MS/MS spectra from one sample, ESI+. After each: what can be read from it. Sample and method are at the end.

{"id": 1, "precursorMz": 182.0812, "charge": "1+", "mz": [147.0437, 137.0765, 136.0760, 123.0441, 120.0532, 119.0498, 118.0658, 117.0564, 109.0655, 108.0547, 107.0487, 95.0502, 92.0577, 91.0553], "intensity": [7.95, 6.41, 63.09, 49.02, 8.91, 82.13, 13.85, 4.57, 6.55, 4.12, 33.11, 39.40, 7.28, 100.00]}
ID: [M+H]+ of Tyrosine (C9H11NO3); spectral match. NC(Cc1ccc(O)cc1)C(=O)O. (Organic acids and derivatives > Carboxylic acids and derivatives). tR 0.3 min.
Peaks: 147.0437 = C9H7O2+ loss of H2O + NH3; 136.0760 = C8H10NO+ tyrosine immonium; 123.0441 = C7H7O2+ loss of C2H5NO; 119.0498 = C8H7O+ loss of CH5NO2; 109.0655 = C7H9O+ loss of C2H3NO2; 107.0487 = C7H7O+ hydroxybenzyl; 95.0502 = C6H7O+ loss of C3H5NO2; 91.0553 = C7H7+ benzyl/tropylium

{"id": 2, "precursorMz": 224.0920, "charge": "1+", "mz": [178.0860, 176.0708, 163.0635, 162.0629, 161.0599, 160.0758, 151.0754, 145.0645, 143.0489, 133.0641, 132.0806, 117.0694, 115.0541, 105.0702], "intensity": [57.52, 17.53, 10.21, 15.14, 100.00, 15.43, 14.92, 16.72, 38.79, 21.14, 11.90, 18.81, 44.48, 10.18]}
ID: Ion C11H14NO4+, likely [M+H]+ of C11H13NO4; structure open. tR 0.3 min.
Ranked candidates for C11H13NO4 [M+H]+: CC1(C(=O)O)NCCc2cc(O)c(O)cc21: 0.33; CC1NC(C(=O)O)Cc2cc(O)c(O)cc21: 0.17; not listed: 0.50
Peaks: 178.0860 = C10H12NO2+ loss of CH2O2; 176.0708 = C10H10NO2+ loss of CH4O2; 161.0599 = C10H9O2+ loss of CH5NO2; 160.0758 = C10H10NO+ loss of CH2O2 + H2O; 151.0754 = C9H11O2+ loss of C2H3NO2; 145.0645 = C10H9O+ loss of CH5NO3; 143.0489 = C10H7O+ loss of CH7NO3; 133.0641 = C9H9O+ loss of C2H5NO3; 132.0806 = C9H10N+ loss of C2H4O4; 117.0694 = C9H9+ loss of C2H5NO4; 115.0541 = C9H7+ loss of C2H7NO4; 105.0702 = C8H9+ loss of C3H5NO4

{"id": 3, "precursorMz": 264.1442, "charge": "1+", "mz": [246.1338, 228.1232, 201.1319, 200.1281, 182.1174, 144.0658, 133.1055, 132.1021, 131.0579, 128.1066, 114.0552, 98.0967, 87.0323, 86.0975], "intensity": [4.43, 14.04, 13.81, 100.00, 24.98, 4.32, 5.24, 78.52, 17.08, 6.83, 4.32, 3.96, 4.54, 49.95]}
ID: Ion C11H22NO6+, likely [M+H]+ of C11H21NO6; structure open. Likely class: Carboxylic acids and derivatives. tR 0.4 min.
Ranked candidates for C11H21NO6 [M+H]+: CC(C)CC(NCC(=O)C(O)C(O)CO)C(=O)O: 0.19; CC(C)CC(NCC1(O)OCC(O)C1O)C(=O)O (in silico): 0.16; not listed: 0.65
Peaks: 246.1338 = C11H20NO5+ loss of H2O; 228.1232 = C11H18NO4+ loss of 2 H2O; 200.1281 = C10H18NO3+ loss of CH2O2 + H2O; 182.1174 = C10H16NO2+ loss of CH6O4; 144.0658 = C6H10NO3+ loss of C5H12O3; 132.1021 = C6H14NO2+ loss of C5H8O4; 128.1066 = C7H14NO+ loss of C4H8O5; 114.0552 = C5H8NO2+ loss of C6H14O4; 86.0975 = C5H12N+ loss of C6H10O6

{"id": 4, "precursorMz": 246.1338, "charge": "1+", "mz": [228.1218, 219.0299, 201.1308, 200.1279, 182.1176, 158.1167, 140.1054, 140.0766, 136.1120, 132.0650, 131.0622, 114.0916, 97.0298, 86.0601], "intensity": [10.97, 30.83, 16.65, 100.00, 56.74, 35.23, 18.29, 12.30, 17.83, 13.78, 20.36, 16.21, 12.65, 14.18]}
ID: The ion is C11H20NO5+. Likely class: Carboxylic acids and derivatives. tR 0.4 min.
Peaks: 200.1279 = C10H18NO3+ loss of CH2O2; 182.1176 = C10H16NO2+ loss of CH2O2 + H2O; 136.1120 = C9H14N+ loss of C2H6O5; 132.0650 = C5H10NO3+ loss of C6H10O2; 114.0916 = C6H12NO+ loss of C5H8O4; 86.0601 = C4H8NO+ loss of C7H12O4

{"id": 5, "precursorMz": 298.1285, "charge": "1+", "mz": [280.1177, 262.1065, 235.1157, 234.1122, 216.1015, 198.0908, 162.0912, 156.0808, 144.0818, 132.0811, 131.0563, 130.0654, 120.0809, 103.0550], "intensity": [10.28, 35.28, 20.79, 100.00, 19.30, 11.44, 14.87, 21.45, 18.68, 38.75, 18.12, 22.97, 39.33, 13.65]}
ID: Ion C14H20NO6+, likely [M+H]+ of C14H19NO6; structure open. Likely class: Carboxylic acids and derivatives. tR 0.5 min.
Ranked candidates for C14H19NO6 [M+H]+: O=C(O)C(Cc1ccccc1)NCC1(O)OCC(O)C1O: 0.28; O=CC(NC(Cc1ccccc1)C(=O)O)C(O)C(O)CO (in silico): 0.05; O=C(O)C(Cc1ccccc1)N=CC(O)C(O)C(O)CO (in silico): 0.03; not listed: 0.64
Peaks: 280.1177 = C14H18NO5+ loss of H2O; 262.1065 = C14H16NO4+ loss of 2 H2O; 234.1122 = C13H16NO3+ loss of CH2O2 + H2O; 216.1015 = C13H14NO2+ loss of CH6O4; 198.0908 = C13H12NO+ loss of CH8O5; 162.0912 = C10H12NO+ loss of C4H8O5; 156.0808 = C11H10N+ loss of C3H10O6; 144.0818 = C10H10N+ loss of C4H10O6; 132.0811 = C9H10N+ loss of C5H10O6; 130.0654 = C9H8N+ loss of C5H12O6; 120.0809 = C8H10N+ loss of C6H10O6; 103.0550 = C8H7+ loss of C6H13NO6

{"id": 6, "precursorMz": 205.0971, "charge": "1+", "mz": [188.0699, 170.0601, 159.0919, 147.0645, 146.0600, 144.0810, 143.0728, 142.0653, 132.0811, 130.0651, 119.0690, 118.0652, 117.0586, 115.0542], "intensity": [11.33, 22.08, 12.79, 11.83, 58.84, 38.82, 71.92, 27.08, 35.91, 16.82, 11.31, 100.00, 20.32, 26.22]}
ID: C11H12N2O2, seen as [M+H]+. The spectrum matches Tryptophan, NC(Cc1c[nH]c2ccccc12)C(=O)O (MSI level 2). Compound class: Organoheterocyclic compounds / Indoles and derivatives. tR 0.8 min.
Peaks: 188.0699 = C11H10NO2+ loss of NH3; 170.0601 = C11H8NO+ loss of H2O + NH3; 159.0919 = C10H11N2+ tryptophan immonium; 146.0600 = C9H8NO+ loss of C2H5NO; 144.0810 = C10H10N+ loss of CH3NO2; 143.0728 = C10H9N+•; 142.0653 = C10H8N+ loss of CH5NO2; 132.0811 = C9H10N+ loss of C2H3NO2; 130.0651 = C9H8N+ indolylmethyl (quinolinium); 118.0652 = C8H8N+ loss of C3H5NO2; 115.0542 = C9H7+ loss of C2H6N2O2

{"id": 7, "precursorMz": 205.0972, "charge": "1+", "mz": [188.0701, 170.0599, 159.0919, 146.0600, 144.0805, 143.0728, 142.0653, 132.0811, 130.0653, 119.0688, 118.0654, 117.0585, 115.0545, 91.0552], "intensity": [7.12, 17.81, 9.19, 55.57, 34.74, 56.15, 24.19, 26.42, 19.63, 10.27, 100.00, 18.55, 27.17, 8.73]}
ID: Neutral formula C11H12N2O2 ([M+H]+); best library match Tryptophan, SMILES NC(Cc1c[nH]c2ccccc12)C(=O)O. A positional isomer or stereoisomer could give the same spectrum. Compound class: Organoheterocyclic compounds > Indoles and derivatives. tR 0.8 min.
Peaks: 188.0701 = C11H10NO2+ loss of NH3; 170.0599 = C11H8NO+ loss of H2O + NH3; 159.0919 = C10H11N2+ tryptophan immonium; 146.0600 = C9H8NO+ loss of C2H5NO; 144.0805 = C10H10N+ loss of CH3NO2; 143.0728 = C10H9N+•; 142.0653 = C10H8N+ loss of CH5NO2; 132.0811 = C9H10N+ loss of C2H3NO2; 130.0653 = C9H8N+ indolylmethyl (quinolinium); 118.0654 = C8H8N+ loss of C3H5NO2; 115.0545 = C9H7+ loss of C2H6N2O2; 91.0552 = C7H7+ loss of C4H6N2O2

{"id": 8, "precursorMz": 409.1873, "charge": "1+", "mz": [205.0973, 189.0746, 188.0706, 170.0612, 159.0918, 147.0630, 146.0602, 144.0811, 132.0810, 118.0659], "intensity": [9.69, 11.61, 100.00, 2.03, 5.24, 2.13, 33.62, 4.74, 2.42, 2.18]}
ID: The ion is C22H25N4O4+. Likely class: Indoles and derivatives. tR 0.8 min.
Ranked candidates for C11H12N2O2 [2M+H]+: Tryptophan, NC(Cc1c[nH]c2ccccc12)C(=O)O: 0.30; not listed: 0.70
Peaks: 205.0973 = C11H13N2O2+; 188.0706 = C11H10NO2+; 159.0918 = C10H11N2+; 146.0602 = C9H8NO+; 144.0811 = C10H10N+

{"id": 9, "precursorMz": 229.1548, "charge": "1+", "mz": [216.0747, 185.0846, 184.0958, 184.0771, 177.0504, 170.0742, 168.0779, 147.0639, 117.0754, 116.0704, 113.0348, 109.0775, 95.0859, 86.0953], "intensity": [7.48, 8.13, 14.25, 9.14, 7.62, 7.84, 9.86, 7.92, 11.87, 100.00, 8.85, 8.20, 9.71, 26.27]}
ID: Ion C11H21N2O3+, likely [M+H]+ of C11H20N2O3; structure open. Likely class: Carboxylic acids and derivatives. tR 0.9 min.
Ranked candidates for C11H20N2O3 [M+H]+: H-Ile-Pro-OH, CCC(C)C(N)C(=O)N1CCCC1C(=O)O: 0.10; not listed: 0.90
Peaks: 116.0704 = C5H10NO2+ loss of C6H11NO; 113.0348 = C4H5N2O2+ loss of C7H16O; 95.0859 = C7H11+ loss of C4H10N2O3

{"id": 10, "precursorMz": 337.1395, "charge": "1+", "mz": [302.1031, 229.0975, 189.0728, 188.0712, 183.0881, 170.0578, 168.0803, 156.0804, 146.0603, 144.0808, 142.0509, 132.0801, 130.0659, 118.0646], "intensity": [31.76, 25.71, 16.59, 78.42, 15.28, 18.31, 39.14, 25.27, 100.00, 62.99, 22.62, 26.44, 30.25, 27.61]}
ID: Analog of 1-beta-D-Glucopyranosyl-L-tryptophan (NC(Cc1cn(C2OC(CO)C(O)C(O)C2O)c2ccccc12)C(=O)O); mass difference -30.0106, -CH2O. Likely C16H20N2O6, observed as [M+H]+. The scaffold is a hypothesis. tR 0.9 min.
Peaks: 302.1031 = C16H16NO5+ loss of H2O + NH3; 229.0975 = C13H13N2O2+ loss of C3H8O4; 188.0712 = C11H10NO2+ loss of C5H11NO4; 170.0578 = C8H10O4+•; 168.0803 = C12H10N+ loss of C4H11NO6; 156.0804 = C11H10N+ loss of C5H11NO6; 146.0603 = C9H8NO+ loss of C7H13NO5; 144.0808 = C10H10N+ loss of C6H11NO6; 142.0509 = C6H8NO3+ loss of C10H13NO3; 132.0801 = C9H10N+; 130.0659 = C9H8N+; 118.0646 = C8H8N+

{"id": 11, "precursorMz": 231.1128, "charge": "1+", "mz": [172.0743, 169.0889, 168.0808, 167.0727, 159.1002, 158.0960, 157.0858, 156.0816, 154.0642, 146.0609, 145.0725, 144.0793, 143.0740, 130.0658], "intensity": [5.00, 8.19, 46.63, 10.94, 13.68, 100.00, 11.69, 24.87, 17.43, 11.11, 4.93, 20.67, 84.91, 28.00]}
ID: [M+H]+ of Tetrahydroharman-3-carboxylic acid (C13H14N2O2); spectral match. CC1NC(C(=O)O)Cc2c1[nH]c1ccccc21. (Harmala alkaloids). tR 1.6 min.
Peaks: 168.0808 = C12H10N+ loss of CH5NO2; 167.0727 = C12H9N+•; 158.0960 = C11H12N+ loss of C2H3NO2; 156.0816 = C11H10N+ loss of C2H5NO2; 146.0609 = C9H8NO+ loss of C4H7NO; 143.0740 = C10H9N+•; 130.0658 = C9H8N+ indolylmethyl (quinolinium)

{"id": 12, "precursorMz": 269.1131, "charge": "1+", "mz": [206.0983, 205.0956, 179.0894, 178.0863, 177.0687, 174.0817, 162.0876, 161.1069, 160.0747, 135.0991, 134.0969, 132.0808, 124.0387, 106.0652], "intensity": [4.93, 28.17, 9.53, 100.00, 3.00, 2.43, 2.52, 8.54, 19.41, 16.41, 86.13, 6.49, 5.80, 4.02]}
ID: Ion C12H17N2O5+, likely [M+H]+ of C12H16N2O5; structure open. Likely class: Carboxylic acids and derivatives. tR 1.8 min.
Ranked candidates for C12H16N2O5 [M+H]+: NC(CCCCn1c(C=O)ccc1C(=O)O)C(=O)O (in silico): 0.19; not listed: 0.81
Peaks: 178.0863 = C10H12NO2+ loss of C2H5NO3; 161.1069 = C10H13N2+ loss of C2H4O5; 134.0969 = C9H12N+ loss of C3H5NO5; 132.0808 = C9H10N+ loss of C3H7NO5; 124.0387 = C6H6NO2+ loss of C6H11NO3; 106.0652 = C7H8N+ loss of C5H9NO5

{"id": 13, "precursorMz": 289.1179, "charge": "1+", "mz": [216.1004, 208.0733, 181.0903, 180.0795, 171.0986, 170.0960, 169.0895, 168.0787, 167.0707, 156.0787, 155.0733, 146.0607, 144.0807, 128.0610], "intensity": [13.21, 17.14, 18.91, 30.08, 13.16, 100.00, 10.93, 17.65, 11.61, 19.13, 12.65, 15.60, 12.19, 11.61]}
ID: Ion C15H17N2O4+, likely [M+H]+ of C15H16N2O4; structure open. tR 2.3 min.
Ranked candidates for C15H16N2O4 [M+H]+: O=C(O)CCC1NC(C(=O)O)Cc2c1[nH]c1ccccc21: 0.49; O=C(O)CCC1(C(=O)O)NCCc2c1[nH]c1ccccc21: 0.09; not listed: 0.42
Peaks: 208.0733 = C11H12O4+•; 170.0960 = C12H12N+ loss of C3H5NO4; 169.0895 = C12H11N+•; 168.0787 = C9H12O3+•; 167.0707 = C9H11O3+ loss of C6H6N2O; 155.0733 = C11H9N+•; 146.0607 = C9H8NO+ loss of C6H9NO3; 144.0807 = C10H10N+ loss of C5H7NO4

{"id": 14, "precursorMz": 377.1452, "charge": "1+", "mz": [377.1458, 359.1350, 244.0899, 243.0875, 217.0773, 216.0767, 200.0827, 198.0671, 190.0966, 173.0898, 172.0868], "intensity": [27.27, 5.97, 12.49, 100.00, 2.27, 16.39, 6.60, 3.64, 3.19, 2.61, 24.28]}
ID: [M+H]+ of Riboflavin (C17H20N4O6); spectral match. Cc1cc2nc3c(O)nc(=O)nc-3n(CC(O)C(O)C(O)CO)c2cc1C. Belongs to Pteridines and derivatives. tR 2.8 min.
Peaks: 377.1458 = C17H21N4O6+ precursor; 216.0767 = C11H10N3O2+ loss of C6H11NO4; 200.0827 = C11H10N3O+ loss of C6H11NO5; 198.0671 = C11H8N3O+ loss of C6H13NO5; 172.0868 = C10H10N3+

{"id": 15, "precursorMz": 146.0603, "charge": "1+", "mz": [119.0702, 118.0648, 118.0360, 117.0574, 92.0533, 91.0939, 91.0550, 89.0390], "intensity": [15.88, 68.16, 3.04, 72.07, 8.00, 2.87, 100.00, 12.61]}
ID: The ion is C9H8NO+. tR 3.1 min.
Peaks: 118.0648 = C8H8N+ loss of CO; 117.0574 = C8H7N+•; 91.0550 = C7H7+ loss of C2HNO; 89.0390 = C7H5+ loss of C2H3NO

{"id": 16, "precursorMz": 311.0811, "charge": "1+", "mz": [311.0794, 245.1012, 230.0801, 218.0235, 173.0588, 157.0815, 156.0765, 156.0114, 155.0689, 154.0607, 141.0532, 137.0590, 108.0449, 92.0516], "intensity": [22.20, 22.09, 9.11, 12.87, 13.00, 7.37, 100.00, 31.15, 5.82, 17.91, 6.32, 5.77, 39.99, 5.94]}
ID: The ion is C12H15N4O4S+. Likely class: Benzene and substituted derivatives. tR 3.8 min.
Peaks: 311.0794 = C12H15N4O4S+ precursor; 218.0235 = C6H8N3O4S+ loss of C6H7N; 173.0588 = C9H7N3O+•; 156.0765 = C6H10N3O2+ loss of C6H5NO2S; 156.0114 = C6H6NO2S+ loss of C6H9N3O2; 154.0607 = C6H8N3O2+ loss of C6H7NO2S; 137.0590 = C8H9O2+ loss of C4H6N4O2S; 108.0449 = C6H6NO+

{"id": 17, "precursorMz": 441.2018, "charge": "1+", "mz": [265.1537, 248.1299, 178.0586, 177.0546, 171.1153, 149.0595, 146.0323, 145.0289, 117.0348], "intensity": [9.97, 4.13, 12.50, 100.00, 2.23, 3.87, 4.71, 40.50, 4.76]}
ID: Level 3: C24H28N2O6 | [M+H]+ | Diferuloyl putrescine or isomer | COc1cc(C=CC(=O)NCCCCNC(=O)C=Cc2ccc(O)c(OC)c2)ccc1O. Compound class: Phenols. tR 4.1 min.
Peaks: 265.1537 = C14H21N2O3+ loss of C10H8O3; 177.0546 = C10H9O3+; 149.0595 = C9H9O2+; 145.0289 = C9H5O2+

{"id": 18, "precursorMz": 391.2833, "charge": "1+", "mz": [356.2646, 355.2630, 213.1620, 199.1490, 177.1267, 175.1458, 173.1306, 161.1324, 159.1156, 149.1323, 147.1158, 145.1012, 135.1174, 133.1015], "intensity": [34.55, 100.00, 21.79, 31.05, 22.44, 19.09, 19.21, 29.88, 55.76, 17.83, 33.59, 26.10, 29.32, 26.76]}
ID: Ion C24H39O4+, likely [M+H]+ of C24H38O4; structure open. Likely class: Steroids and steroid derivatives. tR 4.8 min.
Ranked candidates: CC(CCC(=O)O)C1CCC2C3CC(=O)C4CC(O)CCC4(C)C3CCC12C as [M+H]+: 0.16; 3beta,7beta-Dihydroxychol-5-en-24-oic Acid, CC(CCC(=O)O)C1CCC2C3C(O)C=C4CC(O)CCC4(C)C3CCC12C as [M+H]+: 0.06; Muricholic acid, CC(CCC(=O)O)C1CCC2C3C(O)C(O)C4CC(O)CCC4(C)C3CCC12C as [M+H-H2O]+: 0.04; 12alpha-hydroxy-3-oxo-5beta-cholan-24-oate, CC(CCC(=O)O)C1CCC2C3CCC4CC(=O)CCC4(C)C3CC(O)C12C as [M+H]+: 0.04; not listed: 0.70
Peaks: 355.2630 = C24H35O2+ loss of 2 H2O; 199.1490 = C15H19+ loss of C9H20O4; 177.1267 = C12H17O+; 161.1324 = C12H17+; 149.1323 = C11H17+; 145.1012 = C11H13+; 135.1174 = C10H15+; 133.1015 = C10H13+

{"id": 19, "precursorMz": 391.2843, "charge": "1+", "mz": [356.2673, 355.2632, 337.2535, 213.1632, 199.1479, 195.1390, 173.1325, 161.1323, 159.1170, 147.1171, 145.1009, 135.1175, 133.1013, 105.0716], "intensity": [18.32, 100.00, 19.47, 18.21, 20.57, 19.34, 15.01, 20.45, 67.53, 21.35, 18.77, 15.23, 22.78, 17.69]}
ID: Ion C24H39O4+, likely [M+H]+ of C24H38O4; structure open. Likely class: Steroids and steroid derivatives. tR 5.0 min.
Ranked candidates: CC(CCC(=O)O)C1CCC2C3CC(=O)C4CC(O)CCC4(C)C3CCC12C as [M+H]+: 0.16; 3beta,7beta-Dihydroxychol-5-en-24-oic Acid, CC(CCC(=O)O)C1CCC2C3C(O)C=C4CC(O)CCC4(C)C3CCC12C as [M+H]+: 0.06; Muricholic acid, CC(CCC(=O)O)C1CCC2C3C(O)C(O)C4CC(O)CCC4(C)C3CCC12C as [M+H-H2O]+: 0.04; 12alpha-hydroxy-3-oxo-5beta-cholan-24-oate, CC(CCC(=O)O)C1CCC2C3CCC4CC(=O)CCC4(C)C3CC(O)C12C as [M+H]+: 0.04; not listed: 0.70
Peaks: 355.2632 = C24H35O2+ loss of 2 H2O; 337.2535 = C24H33O+ loss of 3 H2O; 213.1632 = C16H21+ loss of C8H18O4; 199.1479 = C15H19+ loss of C9H20O4; 195.1390 = C12H19O2+ loss of C12H20O2; 173.1325 = C13H17+; 161.1323 = C12H17+; 159.1170 = C12H15+; 147.1171 = C11H15+; 145.1009 = C11H13+; 135.1175 = C10H15+; 133.1013 = C10H13+

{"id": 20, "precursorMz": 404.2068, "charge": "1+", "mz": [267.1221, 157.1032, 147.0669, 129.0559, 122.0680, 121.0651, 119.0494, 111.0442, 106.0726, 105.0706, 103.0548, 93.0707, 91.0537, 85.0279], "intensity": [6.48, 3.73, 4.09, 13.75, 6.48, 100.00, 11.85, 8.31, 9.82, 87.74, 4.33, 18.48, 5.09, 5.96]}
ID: Ion C22H30NO6+, likely [M+NH4]+ of C22H26O6; structure open. tR 5.3 min.
Ranked candidates for C22H26O6 [M+NH4]+: Cc1ccc(C2OC3COC(c4ccc(C)cc4)OC3C(C(O)CO)O2)cc1: 0.47; Cc1ccc(C2OCC(C(O)C(O)C3COC(c4ccc(C)cc4)O3)O2)cc1: 0.09; Cc1ccccc1C1OC2COC(c3ccccc3C)OC2C(C(O)CO)O1: 0.04; Cc1ccc(C2OCC(C3OC(c4ccc(C)cc4)OC3C(O)CO)O2)cc1: 0.03; not listed: 0.37
Peaks: 267.1221 = C14H19O5+ loss of C8H11NO; 121.0651 = C8H9O+; 119.0494 = C8H7O+; 111.0442 = C6H7O2+; 105.0706 = C8H9+; 103.0548 = C8H7+; 93.0707 = C7H9+; 91.0537 = C7H7+; 85.0279 = C4H5O2+

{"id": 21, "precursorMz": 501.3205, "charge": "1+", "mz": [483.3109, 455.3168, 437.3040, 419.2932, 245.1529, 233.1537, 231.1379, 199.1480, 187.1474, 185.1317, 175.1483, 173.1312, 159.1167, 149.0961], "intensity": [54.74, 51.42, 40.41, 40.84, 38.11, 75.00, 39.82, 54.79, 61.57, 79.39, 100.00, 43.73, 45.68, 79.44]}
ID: The ion is C30H45O6+. tR 5.6 min.
Peaks: 483.3109 = C30H43O5+ loss of H2O; 455.3168 = C29H43O4+ loss of CH2O2; 437.3040 = C29H41O3+ loss of CH2O2 + H2O; 419.2932 = C29H39O2+ loss of CH6O4; 245.1529 = C16H21O2+; 233.1537 = C15H21O2+; 231.1379 = C15H19O2+; 199.1480 = C15H19+; 187.1474 = C14H19+; 185.1317 = C14H17+; 175.1483 = C13H19+; 159.1167 = C12H15+; 149.0961 = C10H13O+

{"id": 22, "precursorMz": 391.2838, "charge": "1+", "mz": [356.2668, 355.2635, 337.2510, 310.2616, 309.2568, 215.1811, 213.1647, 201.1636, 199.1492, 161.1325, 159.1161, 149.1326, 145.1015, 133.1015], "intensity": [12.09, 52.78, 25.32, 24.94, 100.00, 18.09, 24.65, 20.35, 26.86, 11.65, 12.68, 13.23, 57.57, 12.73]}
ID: C24H38O4, seen as [M+H]+. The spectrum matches 12-Ketolithocholic acid, C1(C(C)CCC(=O)O)CCC2C3CCC4CC(O)CCC4(C)C3CC(=O)C12C (MSI level 2). (Lipids and lipid-like molecules > Steroids and steroid derivatives). tR 5.6 min.
Peaks: 355.2635 = C24H35O2+ loss of 2 H2O; 309.2568 = C23H33+ loss of CH6O4; 213.1647 = C16H21+ loss of C8H18O4; 201.1636 = C15H21+ loss of C9H18O4; 199.1492 = C15H19+ loss of C9H20O4; 161.1325 = C12H17+; 159.1161 = C12H15+; 149.1326 = C11H17+; 145.1015 = C11H13+; 133.1015 = C10H13+

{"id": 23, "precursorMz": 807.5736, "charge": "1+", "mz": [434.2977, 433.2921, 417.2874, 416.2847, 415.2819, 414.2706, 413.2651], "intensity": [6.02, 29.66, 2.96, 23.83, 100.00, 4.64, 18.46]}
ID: The ion is C48H80NaO8+. Likely class: Steroids and steroid derivatives. tR 6.0 min.
Peaks: 433.2921 = C24H42NaO5+; 415.2819 = C24H40NaO4+; 413.2651 = C24H38NaO4+

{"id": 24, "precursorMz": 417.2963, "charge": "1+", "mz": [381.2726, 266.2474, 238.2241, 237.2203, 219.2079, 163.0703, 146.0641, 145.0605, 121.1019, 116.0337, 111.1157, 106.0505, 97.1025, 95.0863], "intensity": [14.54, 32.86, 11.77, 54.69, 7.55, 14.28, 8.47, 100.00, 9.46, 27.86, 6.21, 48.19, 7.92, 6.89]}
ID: Ion C21H41N2O6+, likely [M+H]+ of C21H40N2O6; structure open. Likely class: Carboxylic acids and derivatives. tR 6.2 min.
Ranked candidates for C21H40N2O6 [M+H]+: CCCCCCCCCCCCCC(O)CC(=O)NCC(=O)NC(CO)C(=O)O (in silico): 0.18; CC(C)CCCCCCCCCCC(O)CC(=O)NCC(=O)NC(CO)C(=O)O (in silico): 0.04; not listed: 0.78
Peaks: 266.2474 = C17H32NO+ loss of C4H9NO5; 219.2079 = C11H27N2O2+ loss of C10H14O4; 145.0605 = C5H9N2O3+; 121.1019 = C9H13+; 116.0337 = C4H6NO3+; 106.0505 = C3H8NO3+; 95.0863 = C7H11+

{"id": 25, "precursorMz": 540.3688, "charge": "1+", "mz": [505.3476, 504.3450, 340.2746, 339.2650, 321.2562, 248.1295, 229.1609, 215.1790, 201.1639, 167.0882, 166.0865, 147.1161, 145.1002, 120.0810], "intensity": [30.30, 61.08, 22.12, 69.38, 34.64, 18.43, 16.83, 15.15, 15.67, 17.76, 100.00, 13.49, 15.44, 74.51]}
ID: C33H49NO5, seen as [M+H]+. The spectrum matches Phe-DCA, CC(CCC(=O)NC(Cc1ccccc1)C(=O)O)C1CCC2C3CCC4CC(O)CCC4(C)C3CC(O)C12C (MSI level 2). Could also be Phenylalanine conjugated chenodeoxycholic acid (CC(CCC(=O)NC(Cc1ccccc1)C(=O)O)C1CCC2C3C(O)CC4CC(O)CCC4(C)C3CCC12C). tR 6.3 min.
Peaks: 248.1295 = C14H18NO3+; 215.1790 = C16H23+; 201.1639 = C15H21+; 166.0865 = C9H12NO2+; 147.1161 = C11H15+; 120.0810 = C8H10N+

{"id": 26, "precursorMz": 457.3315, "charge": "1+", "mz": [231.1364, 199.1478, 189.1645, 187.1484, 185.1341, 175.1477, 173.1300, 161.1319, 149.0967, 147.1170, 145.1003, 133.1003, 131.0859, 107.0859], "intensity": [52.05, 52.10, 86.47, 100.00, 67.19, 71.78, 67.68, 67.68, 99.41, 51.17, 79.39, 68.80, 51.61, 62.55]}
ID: The ion is C29H45O4+. tR 6.4 min.
Peaks: 199.1478 = C15H19+; 189.1645 = C14H21+; 187.1484 = C14H19+; 175.1477 = C13H19+; 161.1319 = C12H17+; 149.0967 = C10H13O+; 147.1170 = C11H15+; 131.0859 = C10H11+; 107.0859 = C8H11+

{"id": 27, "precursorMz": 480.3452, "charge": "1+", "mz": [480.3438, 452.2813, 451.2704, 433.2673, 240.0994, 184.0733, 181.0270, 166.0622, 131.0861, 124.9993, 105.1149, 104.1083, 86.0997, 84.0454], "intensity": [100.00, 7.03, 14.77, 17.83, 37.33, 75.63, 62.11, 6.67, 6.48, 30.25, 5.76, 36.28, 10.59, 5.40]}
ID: Ion C24H51NO6P+, likely [M+H]+ of C24H50NO6P; structure open. Likely class: Glycerophospholipids. tR 6.9 min.
Peaks: 480.3438 = C24H51NO6P+ precursor; 240.0994 = C8H19NO5P+; 184.0733 = C5H15NO4P+; 181.0270 = C5H10O5P+; 166.0622 = C5H13NO3P+; 131.0861 = C10H11+; 124.9993 = C2H6O4P+; 84.0454 = C4H6NO+

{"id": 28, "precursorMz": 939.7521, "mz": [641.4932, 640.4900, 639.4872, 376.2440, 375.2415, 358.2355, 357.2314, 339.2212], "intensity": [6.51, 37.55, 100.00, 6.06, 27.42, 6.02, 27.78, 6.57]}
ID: Not annotated. tR 7.1 min.

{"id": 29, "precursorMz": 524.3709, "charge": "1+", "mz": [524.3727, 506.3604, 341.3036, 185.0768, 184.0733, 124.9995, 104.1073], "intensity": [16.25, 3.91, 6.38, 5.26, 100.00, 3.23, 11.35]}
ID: Lipid: LPC 18:0 (C26H54NO7P, [M+H]+). tR 7.2 min.
Peaks: 524.3727 = C26H55NO7P+ precursor; 184.0733 = C5H15NO4P+; 104.1073 = C5H14NO+

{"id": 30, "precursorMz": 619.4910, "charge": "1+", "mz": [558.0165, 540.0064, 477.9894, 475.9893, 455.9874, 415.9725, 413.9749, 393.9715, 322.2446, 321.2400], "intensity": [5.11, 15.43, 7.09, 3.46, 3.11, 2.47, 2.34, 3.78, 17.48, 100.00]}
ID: The ion is C36H68NaO6+. tR 7.3 min.
Peaks: 321.2400 = C18H34NaO3+

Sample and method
Organism or sample type: Mus musculus
Acquired on: impact
Study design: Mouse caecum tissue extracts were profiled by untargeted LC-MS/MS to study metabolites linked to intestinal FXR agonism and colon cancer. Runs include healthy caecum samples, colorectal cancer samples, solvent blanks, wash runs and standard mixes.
Run details: method: C18 RP-UHPLC, Bruker Maxis Impact, positive ESI; health: healthy; material: caecum tissue; extract: methanol-water (1:1)
Data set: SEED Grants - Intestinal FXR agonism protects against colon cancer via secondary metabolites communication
